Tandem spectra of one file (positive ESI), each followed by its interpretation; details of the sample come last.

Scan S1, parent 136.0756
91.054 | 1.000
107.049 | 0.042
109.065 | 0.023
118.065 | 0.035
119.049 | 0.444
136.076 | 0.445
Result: Ion formula C8H10NO+; adduct and structure open. RT = 1.1 min.
Peak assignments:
- 136.076 C8H10NO+ precursor
- 119.049 C8H7O+
- 107.049 C7H7O+
- 91.054 C7H7+

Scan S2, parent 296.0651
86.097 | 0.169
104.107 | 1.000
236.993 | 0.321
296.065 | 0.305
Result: [M+K]+ of C8H20NO6P: Glycero-3-phosphocholine, C[N+](C)(C)CCOP(=O)([O-])OCC(O)CO. Likely class: Glycerophospholipids. RT = 1.1 min.
Peak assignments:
- 296.065 C8H20KNO6P+ precursor
- 236.993 C5H11KO6P+ (*CCOP(=O)([O-])OCC(O)CO)
- 104.107 C5H14NO+ choline
- 86.097 C5H12N+
Structure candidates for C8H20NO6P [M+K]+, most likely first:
- Glycero-3-phosphocholine, C[N+](C)(C)CCOP(=O)([O-])OCC(O)CO (95%)
- something else (5%)

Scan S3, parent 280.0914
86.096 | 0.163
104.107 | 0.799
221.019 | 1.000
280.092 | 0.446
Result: [M+Na]+ of C8H20NO6P: Glycero-3-phosphocholine, C[N+](C)(C)CCOP(=O)([O-])OCC(O)CO. Likely class: Glycerophospholipids. RT = 1.1 min.
Peak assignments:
- 280.092 C8H20NNaO6P+ precursor
- 221.019 C5H11NaO6P+ (*CCOP(=O)([O-])OCC(O)CO)
- 104.107 C5H14NO+ choline
- 86.096 C5H12N+
Structure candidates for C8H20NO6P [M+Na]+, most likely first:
- Glycero-3-phosphocholine, C[N+](C)(C)CCOP(=O)([O-])OCC(O)CO (98%)
- something else (2%)

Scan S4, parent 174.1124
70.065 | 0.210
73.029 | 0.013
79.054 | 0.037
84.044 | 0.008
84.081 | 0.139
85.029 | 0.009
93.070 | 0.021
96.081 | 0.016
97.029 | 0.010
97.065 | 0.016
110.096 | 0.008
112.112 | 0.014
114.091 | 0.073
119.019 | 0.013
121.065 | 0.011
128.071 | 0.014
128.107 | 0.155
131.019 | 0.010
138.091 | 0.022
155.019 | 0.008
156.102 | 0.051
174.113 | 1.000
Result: Ion C8H16NO3+, likely [M+H]+ of C8H15NO3; structure open. RT = 1.1 min.
Peak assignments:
- 174.113 C8H16NO3+ precursor
- 156.102 C8H14NO2+
- 138.091 C8H12NO+
- 128.107 C7H14NO+
- 128.071 C6H10NO2+
- 121.065 C8H9O+
- 114.091 C6H12NO+
- 112.112 C7H14N+
- 97.065 C6H9O+
- 97.029 C5H5O2+
- 96.081 C6H10N+
- 93.070 C7H9+
- 85.029 C4H5O2+
- 84.081 C5H10N+
- 79.054 C6H7+
- 73.029 C3H5O2+
- 70.065 C4H8N+

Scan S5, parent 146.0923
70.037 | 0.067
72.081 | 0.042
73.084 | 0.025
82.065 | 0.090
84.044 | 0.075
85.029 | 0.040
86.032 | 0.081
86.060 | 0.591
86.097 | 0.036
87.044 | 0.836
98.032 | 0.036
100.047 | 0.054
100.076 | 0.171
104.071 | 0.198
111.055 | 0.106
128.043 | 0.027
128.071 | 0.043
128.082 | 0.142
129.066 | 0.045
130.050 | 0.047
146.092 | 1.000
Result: [M+H]+ of C5H11N3O2. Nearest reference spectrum 4-guanidinobutanoic acid, C(CNC(=N)N)CC(=O)O; the fit is partial, so an isomer is as likely. Compound class: Carboxylic acids and derivatives. RT = 1.2 min.
Peak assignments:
- 146.092 C5H12N3O2+ precursor
- 129.066 C5H9N2O2+
- 128.082 C5H10N3O+
- 111.055 C5H7N2O+
- 104.071 C4H10NO2+
- 87.044 C4H7O2+
- 86.060 C4H8NO+

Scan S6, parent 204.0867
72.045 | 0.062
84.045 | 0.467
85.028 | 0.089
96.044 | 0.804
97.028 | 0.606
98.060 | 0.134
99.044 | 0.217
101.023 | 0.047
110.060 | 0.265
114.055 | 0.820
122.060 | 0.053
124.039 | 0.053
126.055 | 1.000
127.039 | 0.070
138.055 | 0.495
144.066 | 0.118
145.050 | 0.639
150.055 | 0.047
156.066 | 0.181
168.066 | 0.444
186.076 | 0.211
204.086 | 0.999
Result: Ion formula C8H14NO5+; adduct and structure open. Likely class: Organooxygen compounds. RT = 1.2 min.
Peak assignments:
- 204.086 C8H14NO5+ precursor
- 186.076 C8H12NO4+
- 168.066 C8H10NO3+
- 156.066 C7H10NO3+
- 150.055 C8H8NO2+
- 145.050 C6H9O4+
- 144.066 C6H10NO3+
- 138.055 C7H8NO2+
- 127.039 C6H7O3+
- 126.055 C6H8NO2+
- 124.039 C6H6NO2+
- 122.060 C7H8NO+
- 114.055 C5H8NO2+
- 110.060 C6H8NO+
- 101.023 C4H5O3+
- 99.044 C5H7O2+
- 98.060 C5H8NO+
- 97.028 C5H5O2+
- 96.044 C5H6NO+
- 85.028 C4H5O2+
- 84.045 C4H6NO+
- 72.045 C3H6NO+

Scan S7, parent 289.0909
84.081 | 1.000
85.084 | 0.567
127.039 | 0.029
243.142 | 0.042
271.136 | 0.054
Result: Not annotated. RT = 1.2 min

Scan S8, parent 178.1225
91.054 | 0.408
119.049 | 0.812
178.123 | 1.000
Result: Ion formula C11H16NO+; adduct and structure open. RT = 1.2 min.
Peak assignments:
- 178.123 C11H16NO+ precursor
- 119.049 C8H7O+
- 91.054 C7H7+
Structure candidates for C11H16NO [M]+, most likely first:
- [(E)-2-(4-hydroxyphenyl)ethenyl]-trimethylazanium, C[N+](C)(C)C=Cc1ccc(O)cc1 (12%)
- trimethyl(phenacyl)azanium, C[N+](C)(C)CC(=O)c1ccccc1 (10%)
- trimethyl-(4-methylbenzoyl)azanium, Cc1ccc(C(=O)[N+](C)(C)C)cc1 (6%)
- (2-formylphenyl)methyl-trimethylazanium, C[N+](C)(C)Cc1ccccc1C=O (5%)
- something else (67%)

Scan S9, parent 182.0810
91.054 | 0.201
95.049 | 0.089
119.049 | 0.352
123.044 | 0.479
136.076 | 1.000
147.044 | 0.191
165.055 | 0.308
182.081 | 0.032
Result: Neutral formula C9H11NO3 ([M+H]+); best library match Tyrosine, SMILES c1cc(O)ccc1CC(N)C(=O)O. Compound class: Organic acids and derivatives > Carboxylic acids and derivatives. RT = 1.2 min.
Peak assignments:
- 182.081 C9H12NO3+ precursor
- 165.055 C9H9O3+
- 147.044 C9H7O2+
- 136.076 C8H10NO+
- 123.044 C7H7O2+
- 119.049 C8H7O+
- 95.049 C6H7O+
- 91.054 C7H7+

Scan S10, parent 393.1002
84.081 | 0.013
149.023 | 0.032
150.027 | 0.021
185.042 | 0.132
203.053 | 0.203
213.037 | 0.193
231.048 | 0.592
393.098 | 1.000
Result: Ion C13H22NaO12+, likely [M+Na]+ of C13H22O12; structure open. RT = 1.3 min.
Peak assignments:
- 393.098 C13H22NaO12+ precursor
- 231.048 C7H12NaO7+
- 213.037 C7H10NaO6+
- 203.053 C6H12NaO6+
- 185.042 C6H10NaO5+
- 149.023 C8H5O3+

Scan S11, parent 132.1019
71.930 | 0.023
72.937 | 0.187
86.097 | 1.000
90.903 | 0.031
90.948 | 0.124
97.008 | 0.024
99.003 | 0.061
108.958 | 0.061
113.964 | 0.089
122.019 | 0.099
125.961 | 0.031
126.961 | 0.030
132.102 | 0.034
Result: Ion C6H14NO2+, likely [M+H]+ of C6H13NO2; structure open. RT = 1.5 min.
Peak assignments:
- 132.102 C6H14NO2+ precursor
- 86.097 C5H12N+
Structure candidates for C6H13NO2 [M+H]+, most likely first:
- Isoleucine, CCC(C)C(N)C(=O)O (30%)
- Leucine, CC(C)CC(N)C(=O)O (6%)
- something else (64%)

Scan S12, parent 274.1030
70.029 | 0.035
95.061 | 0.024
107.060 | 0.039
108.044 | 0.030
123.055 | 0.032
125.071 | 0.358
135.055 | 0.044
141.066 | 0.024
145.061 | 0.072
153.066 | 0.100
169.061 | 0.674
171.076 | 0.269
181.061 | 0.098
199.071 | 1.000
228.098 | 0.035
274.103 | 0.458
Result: Ion C10H16N3O6+, likely [M+H]+ of C10H15N3O6; structure open. Likely class: Carboxylic acids and derivatives. RT = 1.6 min.
Peak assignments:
- 274.103 C10H16N3O6+ precursor
- 199.071 C8H11N2O4+
- 181.061 C8H9N2O3+
- 171.076 C7H11N2O3+
- 169.061 C7H9N2O3+
- 153.066 C7H9N2O2+
- 145.061 C5H9N2O3+
- 135.055 C7H7N2O+
- 125.071 C6H9N2O+

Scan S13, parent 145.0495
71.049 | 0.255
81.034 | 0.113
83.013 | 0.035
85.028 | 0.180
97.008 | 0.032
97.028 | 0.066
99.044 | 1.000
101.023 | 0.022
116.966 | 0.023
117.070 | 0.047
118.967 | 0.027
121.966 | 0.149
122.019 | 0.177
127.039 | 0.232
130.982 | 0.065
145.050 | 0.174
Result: Ion formula C6H9O4+; adduct and structure open. RT = 1.6 min.
Peak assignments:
- 145.050 C6H9O4+ precursor
- 127.039 C6H7O3+
- 99.044 C5H7O2+
- 97.028 C5H5O2+
- 85.028 C4H5O2+
- 81.034 C5H5O+
- 71.049 C4H7O+

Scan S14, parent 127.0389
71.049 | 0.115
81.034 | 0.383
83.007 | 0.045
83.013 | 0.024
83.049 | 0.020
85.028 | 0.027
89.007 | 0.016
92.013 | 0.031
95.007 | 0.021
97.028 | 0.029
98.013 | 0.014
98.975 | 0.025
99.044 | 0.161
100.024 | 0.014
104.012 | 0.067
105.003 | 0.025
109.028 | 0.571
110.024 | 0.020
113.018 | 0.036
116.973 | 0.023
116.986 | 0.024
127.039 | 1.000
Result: Ion formula C6H7O3+; adduct and structure open. RT = 1.6 min.
Peak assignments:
- 127.039 C6H7O3+ precursor
- 109.028 C6H5O2+
- 99.044 C5H7O2+
- 97.028 C5H5O2+
- 85.028 C4H5O2+
- 83.013 C4H3O2+
- 81.034 C5H5O+
- 71.049 C4H7O+

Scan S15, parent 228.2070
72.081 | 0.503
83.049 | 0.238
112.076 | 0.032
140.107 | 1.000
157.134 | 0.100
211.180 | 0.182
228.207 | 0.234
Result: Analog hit: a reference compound | CCCC(=O)NCCCCNCCCN | [M+H]+ | delta +12.0000 | +C. Formula C12H25N3O, [M+H]+. The link is tentative. RT = 1.7 min.
Peak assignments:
- 228.207 C12H26N3O+ precursor
- 211.180 C12H23N2O+
- 157.134 C8H17N2O+
- 140.107 C8H14NO+
- 112.076 C6H10NO+
- 83.049 C5H7O+
- 72.081 C4H10N+

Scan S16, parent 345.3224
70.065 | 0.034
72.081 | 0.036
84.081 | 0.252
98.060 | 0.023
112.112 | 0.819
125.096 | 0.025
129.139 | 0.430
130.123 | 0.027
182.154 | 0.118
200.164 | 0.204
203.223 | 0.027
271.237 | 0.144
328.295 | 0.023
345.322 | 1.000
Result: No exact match. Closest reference: 3-hydroxydecanoyl spermine, CCCCCCCC(O)CC(=O)NCCCNCCCCNCCCN ([M+H]+ 373.3537), shifted by -28.0313 (-C2H4). So [M+H]+ of C18H40N4O2. Suggests C2H4 fewer (chain two carbons shorter). The link is tentative. RT = 1.7 min.
Peak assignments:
- 345.322 C18H41N4O2+ precursor
- 271.237 C15H31N2O2+
- 200.164 C11H22NO2+
- 182.154 C11H20NO+
- 129.139 C7H17N2+
- 112.112 C7H14N+
- 98.060 C5H8NO+
- 84.081 C5H10N+
- 72.081 C4H10N+

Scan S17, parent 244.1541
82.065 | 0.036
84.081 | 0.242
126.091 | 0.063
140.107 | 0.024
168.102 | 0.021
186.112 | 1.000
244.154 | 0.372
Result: Ion formula C12H22NO4+; adduct and structure open. RT = 1.7 min.
Peak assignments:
- 244.154 C12H22NO4+ precursor
- 186.112 C9H16NO3+
- 126.091 C7H12NO+
- 84.081 C5H10N+

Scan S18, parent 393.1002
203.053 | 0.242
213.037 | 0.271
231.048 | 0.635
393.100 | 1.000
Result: Ion C13H22NaO12+, likely [M+Na]+ of C13H22O12; structure open. RT = 1.7 min.
Peak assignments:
- 393.100 C13H22NaO12+ precursor
- 231.048 C7H12NaO7+
- 213.037 C7H10NaO6+
- 203.053 C6H12NaO6+

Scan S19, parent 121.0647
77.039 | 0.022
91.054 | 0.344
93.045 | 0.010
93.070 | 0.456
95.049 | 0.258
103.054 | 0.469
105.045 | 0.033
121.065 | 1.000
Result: Ion formula C8H9O+; adduct and structure open. RT = 1.7 min.
Peak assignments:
- 121.065 C8H9O+ precursor
- 103.054 C8H7+
- 95.049 C6H7O+
- 93.070 C7H9+
- 91.054 C7H7+
- 77.039 C6H5+

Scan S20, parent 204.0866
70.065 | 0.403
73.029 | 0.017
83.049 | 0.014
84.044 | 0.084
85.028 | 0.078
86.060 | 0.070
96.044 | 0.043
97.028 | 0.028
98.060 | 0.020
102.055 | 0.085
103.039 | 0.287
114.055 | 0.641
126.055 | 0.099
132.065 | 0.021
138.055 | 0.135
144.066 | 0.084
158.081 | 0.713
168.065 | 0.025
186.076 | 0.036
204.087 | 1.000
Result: Ion formula C8H14NO5+; adduct and structure open. RT = 1.7 min.
Peak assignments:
- 204.087 C8H14NO5+ precursor
- 186.076 C8H12NO4+
- 158.081 C7H12NO3+
- 144.066 C6H10NO3+
- 138.055 C7H8NO2+
- 126.055 C6H8NO2+
- 114.055 C5H8NO2+
- 103.039 C4H7O3+
- 102.055 C4H8NO2+
- 96.044 C5H6NO+
- 86.060 C4H8NO+
- 85.028 C4H5O2+
- 84.044 C4H6NO+
- 70.065 C4H8N+

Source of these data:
Sample origin: Solanum lycopersicum
Acquired on: Q Exactive
Material: Seedling
Time: 3 days post planting
Method: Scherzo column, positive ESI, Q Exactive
Extract: methanol-water (1:1)
Dataset: Tomato Endophyte Positive Mode
